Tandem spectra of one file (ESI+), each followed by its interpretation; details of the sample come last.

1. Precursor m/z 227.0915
Dominant	209.0811 [C11H13O4+ loss of H2O]
Major	107.0496 [C7H7O+] / 153.0185 [C7H5O4+ loss of C4H10O] / 167.0705 [C9H11O3+ loss of C2H4O2] / 209.1533
Minor	99.0446 [C5H7O2+] / 121.1015 [C9H13+] / 133.1013 / 153.0547 [C8H9O3+ loss of C3H6O2] / 195.0652 [C10H11O4+ loss of CH4O]
Result: Likely formula C11H14O5 ([M+H]+, ion C11H15O5+). Confidence 0.98. Energy setting: 27.5.
Structure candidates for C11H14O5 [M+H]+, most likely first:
- 0.27 Genipin, COC(=O)C1=COC(O)C2C(CO)=CCC12
- 0.06 (2'-oxodelitpyrone A, CCC(=O)C(O)c1c(OC)cc(=O)oc1C
- 0.04 COC(=O)C1=COC2(O)OCC3CCC1C32
- 0.63 something else

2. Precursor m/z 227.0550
Dominant	127.0392 [C6H7O3+] / 181.0496 [C9H9O4+ loss of CH2O2] / 209.0446 [C10H9O5+ loss of H2O]
Major	153.0183 [C7H5O4+ loss of C3H6O2]
Minor	95.0497 [C6H7O+] / 153.0546 [C8H9O3+ loss of C2H2O3] / 163.0392 [C9H7O3+ loss of CH2O2 + H2O] / 167.0340 [C8H7O4+ loss of C2H4O2] / 167.0705
Trace	55.0187 [C3H3O+]
Result: Likely formula C10H10O6 ([M+H]+, ion C10H11O6+). Confidence 0.98. Energy setting: 27.5.

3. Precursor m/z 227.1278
Dominant	111.0445 [C6H7O2+]
Major	67.0551 [C5H7+] / 83.0498 [C5H7O+] / 93.0704 [C7H9+] / 153.1275 [C10H17O+ loss of C2H2O3] / 163.1118 [C11H15O+ loss of CH2O2 + H2O] / 167.0704 [C9H11O3+ loss of C3H8O] / 181.1224 [C11H17O2+ loss of CH2O2] / 191.1069 [C12H15O2+ loss of 2 H2O] / 227.1268 [precursor]
Result: Likely formula C12H18O4 ([M+H]+, ion C12H19O4+). Confidence 0.82. Energy setting: 27.5.

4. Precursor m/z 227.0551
Dominant	127.0392 [C6H7O3+] / 181.0496 [C9H9O4+ loss of CH2O2] / 209.0446 [C10H9O5+ loss of H2O]
Major	153.0184 [C7H5O4+ loss of C3H6O2]
Minor	55.0187 [C3H3O+] / 153.0546 [C8H9O3+ loss of C2H2O3] / 163.0392 [C9H7O3+ loss of CH2O2 + H2O] / 167.0342 [C8H7O4+ loss of C2H4O2]
Trace	101.0240 [C4H5O3+] / 143.0340 [C6H7O4+ loss of C4H4O2]
Result: Likely formula C10H10O6 ([M+H]+, ion C10H11O6+). Confidence 0.99. Energy setting: 27.5.

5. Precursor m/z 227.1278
Dominant	163.1118 [C11H15O+ loss of CH2O2 + H2O] / 227.1279 [precursor]
Major	93.0704 [C7H9+] / 95.0861 [C7H11+] / 135.1170 [C10H15+ loss of C2H4O4]
Minor	67.0551 [C5H7+] / 79.0549 [C6H7+] / 81.0706 [C6H9+] / 107.0861 [C8H11+] / 145.1013 [C11H13+ loss of CH6O4]
Result: Level 3: related to the [M+H]+ ion of Dihydroactinidiolide, CC1(C)CCCC2(C)OC(=O)C=C12, with +CH2O2 (+46.0055 Da). Likely C12H18O4, observed as [M+H]+. The scaffold is a hypothesis. Energy setting: 27.5.

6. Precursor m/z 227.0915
Dominant	167.0705 [C9H11O3+ loss of C2H4O2]
Major	177.0547 [C10H9O3+ loss of CH6O2]
Minor	121.0652 [C8H9O+] / 149.0598 [C9H9O2+ loss of C2H6O3]
Trace	56.9656 / 137.0598 [C8H9O2+ loss of C3H6O3] / 155.0466 / 174.0443 / 204.0551 / 209.0810 [C11H13O4+ loss of H2O]
Result: Likely formula C11H14O5 ([M+H]+, ion C11H15O5+). Confidence 0.85. Energy setting: 27.5.

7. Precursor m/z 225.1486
Dominant	81.0706 [C6H9+] / 99.0446 [C5H7O2+] / 149.0963 [C10H13O+ loss of C3H8O2]
Major	95.0861 [C7H11+]
Minor	99.0811 [C6H11O+] / 107.0858 [C8H11+] / 109.0652 [C7H9O+] / 137.1325 [C10H17+ loss of C3H4O3] / 207.1384 [C13H19O2+ loss of H2O] / 225.1484 [precursor]
Result: Ion formula C13H21O3+; adduct and structure open. Confidence 1.00. Energy setting: 27.5.

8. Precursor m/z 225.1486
Dominant	81.0706 [C6H9+] / 99.0446 [C5H7O2+] / 149.0962 [C10H13O+ loss of C3H8O2]
Major	95.0863 [C7H11+]
Minor	99.0810 [C6H11O+] / 109.0652 [C7H9O+] / 137.1325 [C10H17+ loss of C3H4O3] / 165.1274 [C11H17O+ loss of C2H4O2] / 207.1383 [C13H19O2+ loss of H2O] / 225.1488 [precursor]
Result: Ion formula C13H21O3+; adduct and structure open. Confidence 1.00. Energy setting: 27.5.

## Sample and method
Species named by the depositors: Macadamia ternifolia
Mass spectrometer: Q Exactive
Dataset: Reference metabolome of Macadamia ternifolia, several tissues, redundant spectra removed
